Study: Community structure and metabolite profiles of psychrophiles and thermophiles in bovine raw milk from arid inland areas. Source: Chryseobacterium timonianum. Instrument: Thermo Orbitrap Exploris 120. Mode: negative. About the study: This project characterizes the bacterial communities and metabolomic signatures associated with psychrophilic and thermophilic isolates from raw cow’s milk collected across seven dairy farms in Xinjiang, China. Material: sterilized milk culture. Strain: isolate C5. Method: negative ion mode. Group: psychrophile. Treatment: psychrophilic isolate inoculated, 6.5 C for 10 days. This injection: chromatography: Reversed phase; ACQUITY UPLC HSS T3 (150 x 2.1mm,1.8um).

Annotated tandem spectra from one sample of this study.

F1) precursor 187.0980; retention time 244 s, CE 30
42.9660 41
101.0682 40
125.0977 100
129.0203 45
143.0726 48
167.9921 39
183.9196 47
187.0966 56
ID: The ion is C9H15O4-. (p = 1.00).
Annotated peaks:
  m/z 125.0977 C8H13O- (CH2O3 lost)
  m/z 129.0203 C5H5O4- (C4H10 lost)
  m/z 143.0726 C7H11O3- (C2H4O lost)
  m/z 187.0966 precursor

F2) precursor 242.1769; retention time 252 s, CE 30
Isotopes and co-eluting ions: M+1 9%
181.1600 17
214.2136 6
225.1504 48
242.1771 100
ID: The ion is C13H24NO3-. (p = 0.98).
Annotated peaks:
  m/z 181.1600 C12H21O- (CH3NO2 lost)
  m/z 225.1504 C13H21O3- (NH3 lost)
  m/z 242.1771 precursor

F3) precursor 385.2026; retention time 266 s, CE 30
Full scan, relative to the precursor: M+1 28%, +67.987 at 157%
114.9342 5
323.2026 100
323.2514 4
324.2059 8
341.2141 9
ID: The ion is C23H29O5-. (p = 0.92).
Annotated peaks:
  m/z 323.2026 C22H27O2- (CH2O3 lost)
  m/z 341.2141 C22H29O3- (CO2 lost)
Structure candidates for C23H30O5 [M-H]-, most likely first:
  CC12CCC(=O)C=C1C1CC1C1C3CCC(O)(CCC(=O)O)C3(C)CC3OC312: 0.20
  O=C(O)CCc1cccc2c1OC1CC(O)C(C=CC(O)C3CCCCC3)C21: 0.10
  CC(=CCCC1(C)C=Cc2c(cc(C)c(C(=O)O)c2O)O1)CC=CC(C)(C)O: 0.06
  other: 0.64

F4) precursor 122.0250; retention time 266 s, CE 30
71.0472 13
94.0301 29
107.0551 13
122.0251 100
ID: Likely formula C6H5NO2 ([M-H]-, ion C6H4NO2-). (p = 0.91).
Annotated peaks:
  m/z 94.0301 C5H4NO- (CO lost)
  m/z 122.0251 precursor
Structure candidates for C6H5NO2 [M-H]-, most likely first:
  5-iminocyclohex-3-ene-1,2-dione, N=C1C=CC(=O)C(=O)C1: 0.09
  5-hydroxypyridine-2-carbaldehyde, O=Cc1ccc(O)cn1: 0.04
  other: 0.87

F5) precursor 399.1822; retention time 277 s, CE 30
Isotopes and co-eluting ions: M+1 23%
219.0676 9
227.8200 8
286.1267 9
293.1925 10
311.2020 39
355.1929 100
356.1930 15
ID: Likely formula C23H28O6 ([M-H]-, ion C23H27O6-). (p = 0.81).
Annotated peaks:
  m/z 219.0676 C12H11O4-
  m/z 293.1925 C21H25O-
  m/z 311.2020 C21H27O2- (C2O4 lost)
  m/z 355.1929 C22H27O4- (CO2 lost)
Structure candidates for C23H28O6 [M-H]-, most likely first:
  CC12CCC(=O)C=C1CC(C(=O)O)C1C3CCC4(CCC(=O)O4)C3(C)CC3OC312: 0.46
  other: 0.54

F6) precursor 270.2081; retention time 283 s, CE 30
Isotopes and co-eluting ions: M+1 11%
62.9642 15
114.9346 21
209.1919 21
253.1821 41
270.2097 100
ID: The ion is C15H28NO3-. (p = 0.98).
Annotated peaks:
  m/z 209.1919 C14H25O- (CH3NO2 lost)
  m/z 253.1821 C15H25O3- (NH3 lost)
  m/z 270.2097 precursor
Structure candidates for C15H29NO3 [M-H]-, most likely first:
  6-(nonanoylamino)hexanoic acid, CCCCCCCCC(=O)NCCCCCC(=O)O: 0.10
  2-amino-7-oxopentadecanoic acid, CCCCCCCCC(=O)CCCCC(N)C(=O)O: 0.04
  2-amino-4-oxopentadecanoic acid, CCCCCCCCCCCC(=O)CC(N)C(=O)O: 0.03
  other: 0.83

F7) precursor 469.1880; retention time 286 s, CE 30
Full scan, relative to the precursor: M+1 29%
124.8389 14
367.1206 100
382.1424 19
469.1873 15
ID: The ion is C26H29O8-. (p = 0.93).
Annotated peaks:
  m/z 367.1206 C21H19O6-
  m/z 382.1424 C22H22O6-•
  m/z 469.1873 precursor

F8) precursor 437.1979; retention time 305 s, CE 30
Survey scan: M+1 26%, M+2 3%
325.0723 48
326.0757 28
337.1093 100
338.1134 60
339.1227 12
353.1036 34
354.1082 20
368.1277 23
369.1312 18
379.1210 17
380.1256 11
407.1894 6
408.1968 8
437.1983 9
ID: Likely formula C26H30O6 ([M-H]-, ion C26H29O6-). (p = 0.96).
Annotated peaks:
  m/z 325.0723 C18H13O6-
  m/z 337.1093 C20H17O5-
  m/z 353.1036 C20H17O6- (C6H12 lost)
  m/z 368.1277 C21H20O6-•
  m/z 379.1210 C22H19O6- (C4H10 lost)
  m/z 407.1894 C25H27O5- (CH2O lost)
  m/z 437.1983 precursor
Structure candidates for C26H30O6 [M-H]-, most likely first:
  COC1Oc2ccc(CC=C(C)C)c(O)c2C(=O)c2c(O)cc(C)c(OCC=C(C)C)c21: 0.21
  other: 0.79

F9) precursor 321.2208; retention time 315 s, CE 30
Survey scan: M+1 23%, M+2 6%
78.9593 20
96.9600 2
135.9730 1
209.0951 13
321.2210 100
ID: Likely formula C16H35O4P ([M-H]-, ion C16H34O4P-). Likely class: Organic phosphoric acids and derivatives. (p = 0.97).
Annotated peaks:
  m/z 78.9593 O3P-
  m/z 209.0951 C8H18O4P-
  m/z 321.2210 precursor
Structure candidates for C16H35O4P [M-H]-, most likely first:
  Bis(2-ethylhexyl) phosphate, CCCCC(CC)COP(=O)(O)OCC(CC)CCCC: 0.15
  dioctyl hydrogen phosphate, CCCCCCCCOP(=O)(O)OCCCCCCCC: 0.05
  hexadecyl dihydrogen phosphate, CCCCCCCCCCCCCCCCOP(=O)(O)O: 0.03
  other: 0.77

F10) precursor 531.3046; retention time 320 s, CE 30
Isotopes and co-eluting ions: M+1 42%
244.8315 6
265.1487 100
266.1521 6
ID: The ion is C24H51O8S2-. Likely class: Organic sulfuric acids and derivatives. (p = 0.99).
Annotated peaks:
  m/z 265.1487 C12H25O4S-

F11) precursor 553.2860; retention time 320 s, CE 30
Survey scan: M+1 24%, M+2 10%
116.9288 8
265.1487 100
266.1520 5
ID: The ion is C24H50NaO8S2-. This ion alone may not settle the call. (p = 0.97).
Annotated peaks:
  m/z 265.1487 C12H25O4S-

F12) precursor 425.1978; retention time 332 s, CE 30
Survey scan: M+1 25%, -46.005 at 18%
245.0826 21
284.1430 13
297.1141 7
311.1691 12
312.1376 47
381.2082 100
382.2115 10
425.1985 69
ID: The ion is C25H29O6-. (p = 0.99).
Annotated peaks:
  m/z 245.0826 C14H13O4-
  m/z 284.1430 C18H20O3-•
  m/z 297.1141 C18H17O4-
  m/z 312.1376 C19H20O4-•
  m/z 381.2082 C24H29O4- (CO2 lost)
  m/z 425.1985 precursor

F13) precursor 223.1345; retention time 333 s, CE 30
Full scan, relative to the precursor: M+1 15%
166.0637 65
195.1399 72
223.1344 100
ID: Likely formula C13H20O3 ([M-H]-, ion C13H19O3-). (p = 0.99).
Annotated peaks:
  m/z 166.0637 C9H10O3-•
  m/z 195.1399 C12H19O2- (CO lost)
  m/z 223.1344 precursor

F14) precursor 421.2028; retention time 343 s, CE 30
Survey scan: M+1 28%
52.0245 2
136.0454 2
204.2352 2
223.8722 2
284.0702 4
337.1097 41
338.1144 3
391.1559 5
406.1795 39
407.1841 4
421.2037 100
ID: Likely formula C26H30O5 ([M-H]-, ion C26H29O5-). (p = 0.76).
Annotated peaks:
  m/z 337.1097 C20H17O5- (C6H12 lost)
  m/z 391.1559 C24H23O5- (C2H6 lost)
  m/z 406.1795 C25H26O5-•
  m/z 421.2037 precursor
Structure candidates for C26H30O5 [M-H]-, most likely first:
  Lespeflorin G2, COc1c(O)cc2c(c1CC=C(C)C)OC1c3cc(CC=C(C)C)c(O)cc3OCC21: 0.11
  other: 0.89

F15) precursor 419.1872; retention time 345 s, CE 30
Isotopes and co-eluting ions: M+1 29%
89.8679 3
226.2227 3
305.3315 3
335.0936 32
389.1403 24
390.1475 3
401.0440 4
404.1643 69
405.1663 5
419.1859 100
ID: Likely formula C26H28O5 ([M-H]-, ion C26H27O5-). (p = 0.99).
Annotated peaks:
  m/z 335.0936 C20H15O5- (C6H12 lost)
  m/z 389.1403 C24H21O5- (C2H6 lost)
  m/z 404.1643 C25H24O5-•
  m/z 419.1859 precursor
Structure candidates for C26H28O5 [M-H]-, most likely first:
  Glycyrrhizol, COc1c(CC=C(C)C)c(O)cc2c1-c1oc3cc(O)c(CC=C(C)C)cc3c1CO2: 0.43
  Prenylterphenyllin I, COc1cc(-c2c(OC)cc(-c3ccccc3)c(OC)c2O)cc(CC=C(C)C)c1O: 0.04
  other: 0.53

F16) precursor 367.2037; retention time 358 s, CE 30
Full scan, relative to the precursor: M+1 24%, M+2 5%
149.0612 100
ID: C22H28N2O3, seen as [M-H]-; assigned to Methoxyfenozide, COc1cccc(C(=O)NN(C(=O)c2cc(C)cc(C)c2)C(C)(C)C)c1C. Likely class: Benzene and substituted derivatives. (p = 0.91).
Annotated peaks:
  m/z 149.0612 C9H9O2- (piece *C(=O)c1cccc(OC)c1C)
Structure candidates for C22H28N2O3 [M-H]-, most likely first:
  Methoxyfenozide, COc1cccc(C(=O)NN(C(=O)c2cc(C)cc(C)c2)C(C)(C)C)c1C: 0.91
  other: 0.09

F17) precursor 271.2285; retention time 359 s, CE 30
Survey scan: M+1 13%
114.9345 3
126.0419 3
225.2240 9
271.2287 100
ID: The ion is C16H31O3-. Likely class: Fatty Acyls. (p = 1.00).
Annotated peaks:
  m/z 225.2240 C15H29O- (CH2O2 lost)
  m/z 271.2287 precursor

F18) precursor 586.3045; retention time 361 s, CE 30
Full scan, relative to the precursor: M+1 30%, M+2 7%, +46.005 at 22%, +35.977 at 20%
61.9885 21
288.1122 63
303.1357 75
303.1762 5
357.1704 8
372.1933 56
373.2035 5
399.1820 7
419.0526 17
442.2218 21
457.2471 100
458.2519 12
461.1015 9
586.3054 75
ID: The ion is C33H40N5O5-. Likely class: Carboxylic acids and derivatives. (p = 0.96).
Annotated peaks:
  m/z 303.1357 C16H19N2O4-
  m/z 303.1762 C22H23O-
  m/z 372.1933 C20H26N3O4-
  m/z 399.1820 C24H23N4O2-
  m/z 442.2218 C23H30N4O5-•
  m/z 457.2471 C24H33N4O5-
  m/z 586.3054 precursor

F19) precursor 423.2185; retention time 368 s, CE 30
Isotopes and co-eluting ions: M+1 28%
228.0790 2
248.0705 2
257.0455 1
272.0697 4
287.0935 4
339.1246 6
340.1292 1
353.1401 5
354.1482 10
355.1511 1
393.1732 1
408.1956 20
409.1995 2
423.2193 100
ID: Likely formula C26H32O5 ([M-H]-, ion C26H31O5-). (p = 0.97).
Annotated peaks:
  m/z 257.0455 C14H9O5-
  m/z 272.0697 C15H12O5-•
  m/z 287.0935 C16H15O5-
  m/z 339.1246 C20H19O5- (C6H12 lost)
  m/z 353.1401 C21H21O5- (C5H10 lost)
  m/z 354.1482 C21H22O5-•
  m/z 393.1732 C24H25O5- (C2H6 lost)
  m/z 408.1956 C25H28O5-•
  m/z 423.2193 precursor
Structure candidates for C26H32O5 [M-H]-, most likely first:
  heliocide B2, COc1c(O)c(C=O)c2c(c1C(C)C)C(=O)C1(C)CC=C(CCC=C(C)C)CC1C2=O: 0.09
  COc1c(O)c(C=O)c2c(c1C(C)C)C(=O)C1(C)CC=C(C)C(CC=C(C)C)C1C2=O: 0.04
  other: 0.87

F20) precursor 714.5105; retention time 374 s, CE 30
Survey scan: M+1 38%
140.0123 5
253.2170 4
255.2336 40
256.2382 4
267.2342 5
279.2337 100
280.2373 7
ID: Level 3: PE 16:0_18:2 | C39H74NO8P | [M-H]-.
Annotated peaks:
  m/z 140.0123 C2H7NO4P-
  m/z 253.2170 C16H29O2-
  m/z 255.2336 C16H31O2-
  m/z 267.2342 C17H31O2-
  m/z 279.2337 C18H31O2-

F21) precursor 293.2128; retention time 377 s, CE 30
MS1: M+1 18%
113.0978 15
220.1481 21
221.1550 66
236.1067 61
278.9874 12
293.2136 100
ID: Likely formula C18H30O3 ([M-H]-, ion C18H29O3-). (p = 0.99).
Annotated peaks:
  m/z 113.0978 C7H13O-
  m/z 220.1481 C14H20O2-•
  m/z 221.1550 C14H21O2- (C4H8O lost)
  m/z 293.2136 precursor

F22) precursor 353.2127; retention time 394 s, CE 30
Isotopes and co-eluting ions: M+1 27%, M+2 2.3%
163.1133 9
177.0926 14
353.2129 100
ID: Likely formula C23H30O3 ([M-H]-, ion C23H29O3-). Likely class: Benzene and substituted derivatives. (p = 1.00).
Annotated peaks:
  m/z 163.1133 C11H15O-
  m/z 177.0926 C11H13O2-
  m/z 353.2129 precursor
Structure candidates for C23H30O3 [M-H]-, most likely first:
  Cc1cc(Cc2cc(C)cc(C(C)(C)C=O)c2O)c(O)c(C(C)(C)C)c1 (in silico): 0.10
  Cc1cc(C(C)(C)C)cc(Cc2cc(C(C)(C)C)cc(C=O)c2O)c1O: 0.09
  Cc1cc(Cc2cc(C=O)cc(C(C)(C)C)c2O)c(O)c(C(C)(C)C)c1 (in silico): 0.04
  bis(3-tert-butyl-2-hydroxy-5-methylphenyl)methanone, Cc1cc(C(=O)c2cc(C)cc(C(C)(C)C)c2O)c(O)c(C(C)(C)C)c1: 0.03
  other: 0.74

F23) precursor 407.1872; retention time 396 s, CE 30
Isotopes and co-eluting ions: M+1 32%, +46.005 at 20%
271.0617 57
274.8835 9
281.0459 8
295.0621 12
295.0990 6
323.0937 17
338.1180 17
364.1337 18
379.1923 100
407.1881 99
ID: Likely formula C25H28O5 ([M-H]-, ion C25H27O5-). (p = 0.99).
Annotated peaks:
  m/z 271.0617 C15H11O5-
  m/z 281.0459 C16H9O5-
  m/z 295.0621 C17H11O5-
  m/z 295.0990 C18H15O4-
  m/z 323.0937 C19H15O5- (C6H12 lost)
  m/z 338.1180 C20H18O5-•
  m/z 364.1337 C22H20O5-•
  m/z 379.1923 C24H27O4- (CO lost)
  m/z 407.1881 precursor

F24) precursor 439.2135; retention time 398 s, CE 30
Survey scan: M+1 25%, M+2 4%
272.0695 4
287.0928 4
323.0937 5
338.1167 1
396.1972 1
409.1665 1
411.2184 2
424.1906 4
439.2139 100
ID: Likely formula C26H32O6 ([M-H]-, ion C26H31O6-). (p = 0.99).
Annotated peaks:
  m/z 272.0695 C15H12O5-•
  m/z 287.0928 C16H15O5-
  m/z 323.0937 C19H15O5-
  m/z 338.1167 C20H18O5-•
  m/z 409.1665 C24H25O6- (C2H6 lost)
  m/z 411.2184 C25H31O5- (CO lost)
  m/z 424.1906 C25H28O6-•
  m/z 439.2139 precursor

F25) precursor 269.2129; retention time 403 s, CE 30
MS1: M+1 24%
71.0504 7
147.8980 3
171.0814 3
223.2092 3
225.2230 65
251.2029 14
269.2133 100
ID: The ion is C16H29O3-. Likely class: Fatty Acyls. (p = 1.00).
Annotated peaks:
  m/z 71.0504 C4H7O-
  m/z 225.2230 C15H29O- (CO2 lost)
  m/z 251.2029 C16H27O2- (H2O lost)
  m/z 269.2133 precursor

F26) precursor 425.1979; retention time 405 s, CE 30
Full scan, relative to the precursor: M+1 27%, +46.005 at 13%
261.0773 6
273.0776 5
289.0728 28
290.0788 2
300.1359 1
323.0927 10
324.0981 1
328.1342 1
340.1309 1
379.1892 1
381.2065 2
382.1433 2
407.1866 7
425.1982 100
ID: Likely formula C25H30O6 ([M-H]-, ion C25H29O6-). (p = 0.96).
Annotated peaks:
  m/z 261.0773 C14H13O5-
  m/z 273.0776 C15H13O5-
  m/z 289.0728 C15H13O6-
  m/z 323.0927 C19H15O5-
  m/z 381.2065 C24H29O4- (CO2 lost)
  m/z 407.1866 C25H27O5- (H2O lost)
  m/z 425.1982 precursor

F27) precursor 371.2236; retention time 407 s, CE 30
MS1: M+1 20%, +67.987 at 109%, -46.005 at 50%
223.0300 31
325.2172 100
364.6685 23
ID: The ion is C23H31O4-. (p = 1.00).
Annotated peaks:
  m/z 325.2172 C22H29O2- (CH2O2 lost)

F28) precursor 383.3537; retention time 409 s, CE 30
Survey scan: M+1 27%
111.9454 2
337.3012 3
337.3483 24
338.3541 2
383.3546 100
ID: The ion is C24H47O3-. Likely class: Fatty Acyls. (p = 1.00).
Annotated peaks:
  m/z 337.3483 C23H45O- (CH2O2 lost)
  m/z 383.3546 precursor

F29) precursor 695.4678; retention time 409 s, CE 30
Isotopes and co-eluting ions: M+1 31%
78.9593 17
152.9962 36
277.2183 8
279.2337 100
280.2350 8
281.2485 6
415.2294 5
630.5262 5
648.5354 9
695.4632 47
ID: Level 3: PA 18:2_18:2 | C39H69O8P | [M-H]-.
Annotated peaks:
  m/z 78.9593 O3P-
  m/z 152.9962 C3H6O5P-
  m/z 277.2183 C18H29O2-
  m/z 279.2337 C18H31O2-
  m/z 281.2485 C18H33O2-
  m/z 695.4632 precursor

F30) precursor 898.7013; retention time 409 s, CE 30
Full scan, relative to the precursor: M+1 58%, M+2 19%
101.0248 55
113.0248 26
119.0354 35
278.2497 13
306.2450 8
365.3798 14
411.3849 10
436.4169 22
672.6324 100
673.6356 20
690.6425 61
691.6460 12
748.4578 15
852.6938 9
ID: The ion is C51H96NO11-. Likely class: Sphingolipids. (p = 0.97).
Annotated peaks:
  m/z 101.0248 C4H5O3-
  m/z 113.0248 C5H5O3-
  m/z 119.0354 C4H7O4-
  m/z 278.2497 C18H32NO-
  m/z 306.2450 C19H32NO2-
  m/z 365.3798 C25H49O-
  m/z 411.3849 C26H51O3-
  m/z 436.4169 C28H54NO2-
  m/z 672.6324 C44H82NO3-
  m/z 690.6425 C44H84NO4-
  m/z 852.6938 C50H94NO9- (CH2O2 lost)

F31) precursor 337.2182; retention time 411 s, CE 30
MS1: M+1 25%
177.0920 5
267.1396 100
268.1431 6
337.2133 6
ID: Likely formula C23H30O2 ([M-H]-, ion C23H29O2-). (p = 0.85).
Annotated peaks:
  m/z 177.0920 C11H13O2-
  m/z 267.1396 C18H19O2- (C5H10 lost)

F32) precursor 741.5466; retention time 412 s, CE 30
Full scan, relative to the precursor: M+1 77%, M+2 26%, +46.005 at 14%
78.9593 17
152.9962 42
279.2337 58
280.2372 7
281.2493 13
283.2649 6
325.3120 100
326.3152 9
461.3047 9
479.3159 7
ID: Level 3: PA 18:2_21:0 | C42H79O8P | [M-H]-.
Annotated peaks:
  m/z 78.9593 O3P-
  m/z 152.9962 C3H6O5P-
  m/z 279.2337 C18H31O2-
  m/z 281.2493 C18H33O2-
  m/z 283.2649 C18H35O2-
  m/z 325.3120 C21H41O2-
  m/z 461.3047 C24H46O6P-
  m/z 479.3159 C24H48O7P-

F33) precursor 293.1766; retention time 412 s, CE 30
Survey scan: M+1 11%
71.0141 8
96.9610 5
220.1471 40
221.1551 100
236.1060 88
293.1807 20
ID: The ion is C17H25O4-. (p = 1.00).
Annotated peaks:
  m/z 71.0141 C3H3O2-
  m/z 220.1471 C14H20O2-•
  m/z 221.1551 C14H21O2- (C3H4O2 lost)
  m/z 236.1060 C13H16O4-•
